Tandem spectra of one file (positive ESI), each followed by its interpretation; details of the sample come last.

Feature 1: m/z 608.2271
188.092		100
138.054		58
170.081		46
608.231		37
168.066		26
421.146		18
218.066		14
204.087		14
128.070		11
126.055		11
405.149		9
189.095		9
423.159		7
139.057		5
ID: The ion is C24H38N3O15+. Likely class: Organooxygen compounds. Observed at 3.3 min.
Annotated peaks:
- m/z 126.055 C6H8NO2+
- m/z 128.070 C6H10NO2+
- m/z 138.054 C7H8NO2+
- m/z 168.066 C8H10NO3+
- m/z 170.081 C8H12NO3+
- m/z 188.092 C8H14NO4+
- m/z 204.087 C8H14NO5+
- m/z 218.066 C8H12NO6+
- m/z 405.149 C16H25N2O10+
- m/z 608.231 C24H38N3O15+ precursor

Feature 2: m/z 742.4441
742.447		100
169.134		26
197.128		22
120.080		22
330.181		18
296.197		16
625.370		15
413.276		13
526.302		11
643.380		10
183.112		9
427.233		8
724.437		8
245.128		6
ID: Ion C38H60N7O8+, likely [M+H]+ of C38H59N7O8; structure open. Likely class: Peptidomimetics. Observed at 6.8 min.
Possible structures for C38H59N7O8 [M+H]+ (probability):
- CC(C)C(N)C(=O)NC1C(=O)NC(Cc2ccccc2)C(=O)N2CCCC2C(=O)NC(C(C)C)C(=O)NC(C(C)C)C(=O)NC(C(C)C)C(=O)OC1C (in silico) 0.14
- not listed 0.86
Annotated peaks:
- m/z 120.080 C8H10N+
- m/z 169.134 C9H17N2O+
- m/z 183.112 C9H15N2O2+
- m/z 197.128 C10H17N2O2+
- m/z 526.302 C28H40N5O5+
- m/z 643.380 C33H51N6O7+
- m/z 724.437 C38H58N7O7+
- m/z 742.447 C38H60N7O8+ precursor

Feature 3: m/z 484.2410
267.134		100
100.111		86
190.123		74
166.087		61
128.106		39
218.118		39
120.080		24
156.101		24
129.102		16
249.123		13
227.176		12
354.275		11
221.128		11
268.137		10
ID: Ion C26H34N3O6+, likely [M+H]+ of C26H33N3O6; structure open. Observed at 7.2 min.
Annotated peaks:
- m/z 100.111 C6H14N+
- m/z 120.080 C8H10N+
- m/z 128.106 C7H14NO+
- m/z 129.102 C6H13N2O+
- m/z 156.101 C8H14NO2+
- m/z 166.087 C9H12NO2+
- m/z 190.123 C12H16NO+
- m/z 218.118 C13H16NO2+
- m/z 221.128 C12H17N2O2+

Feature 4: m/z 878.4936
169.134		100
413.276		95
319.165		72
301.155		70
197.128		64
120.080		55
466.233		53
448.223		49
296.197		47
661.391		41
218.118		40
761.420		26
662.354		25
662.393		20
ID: Ion C46H68N7O10+, likely [M+H]+ of C46H67N7O10; structure open. Observed at 8.5 min.
Annotated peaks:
- m/z 120.080 C8H10N+
- m/z 169.134 C9H17N2O+
- m/z 197.128 C10H17N2O2+
- m/z 218.118 C13H16NO2+

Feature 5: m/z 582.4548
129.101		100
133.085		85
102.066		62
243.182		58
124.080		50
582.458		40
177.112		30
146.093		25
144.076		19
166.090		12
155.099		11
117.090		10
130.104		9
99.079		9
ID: Ion C31H60N5O5+, likely [M+H]+ of C31H59N5O5; structure open. Observed at 8.8 min.
Annotated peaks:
- m/z 99.079 C6H11O+
- m/z 102.066 C3H8N3O+
- m/z 117.090 C6H13O2+
- m/z 129.101 C6H13N2O+
- m/z 582.458 C31H60N5O5+ precursor

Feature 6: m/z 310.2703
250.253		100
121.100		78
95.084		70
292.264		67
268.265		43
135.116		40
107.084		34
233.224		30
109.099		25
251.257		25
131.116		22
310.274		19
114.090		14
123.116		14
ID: Ion formula probably C19H36NO2+. Observed at 8.8 min.
Annotated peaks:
- m/z 95.084 C7H11+
- m/z 107.084 C8H11+
- m/z 109.099 C8H13+
- m/z 114.090 C6H12NO+
- m/z 121.100 C9H13+
- m/z 123.116 C9H15+
- m/z 135.116 C10H15+
- m/z 233.224 C17H29+
- m/z 250.253 C17H32N+
- m/z 268.265 C17H34NO+
- m/z 292.264 C19H34NO+
- m/z 310.274 C19H36NO2+ precursor

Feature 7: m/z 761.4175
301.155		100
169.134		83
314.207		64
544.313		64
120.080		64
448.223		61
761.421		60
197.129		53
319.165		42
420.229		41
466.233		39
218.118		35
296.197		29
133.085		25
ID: Ion C41H57N6O8+, likely [M+H]+ of C41H56N6O8; structure open. Observed at 9.0 min.
Possible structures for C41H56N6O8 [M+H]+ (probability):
- xentrivalpeptide Q, CC(C)C(NC(=O)Cc1ccccc1)C(=O)NC1C(=O)NC(Cc2ccccc2)C(=O)N2CCCC2C(=O)NC(C(C)C)C(=O)NC(C(C)C)C(=O)OC1C 0.13
- not listed 0.87
Annotated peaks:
- m/z 120.080 C8H10N+
- m/z 169.134 C9H17N2O+
- m/z 197.129 C10H17N2O2+
- m/z 218.118 C13H16NO2+
- m/z 761.421 C41H57N6O8+ precursor

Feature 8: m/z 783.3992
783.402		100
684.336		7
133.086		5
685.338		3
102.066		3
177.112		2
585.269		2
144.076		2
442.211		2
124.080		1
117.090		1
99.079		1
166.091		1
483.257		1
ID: Ion C41H56N6NaO8+, likely [M+Na]+ of C41H56N6O8; structure open. This ion alone may not settle the call. Observed at 9.0 min.
Annotated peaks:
- m/z 99.079 C6H11O+
- m/z 102.066 C3H8N3O+
- m/z 117.090 C6H13O2+
- m/z 783.402 C41H56N6NaO8+ precursor

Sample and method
Species: Photorhabdus or Xenorhabdus
MS platform: impact
Preparation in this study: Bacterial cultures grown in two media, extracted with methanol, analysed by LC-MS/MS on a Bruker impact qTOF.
Method: Bruker impact qTOF LC-MS/MS
Material: bacterial culture extract
Extract: methanol
Data set: PhotoXeno Thai screen
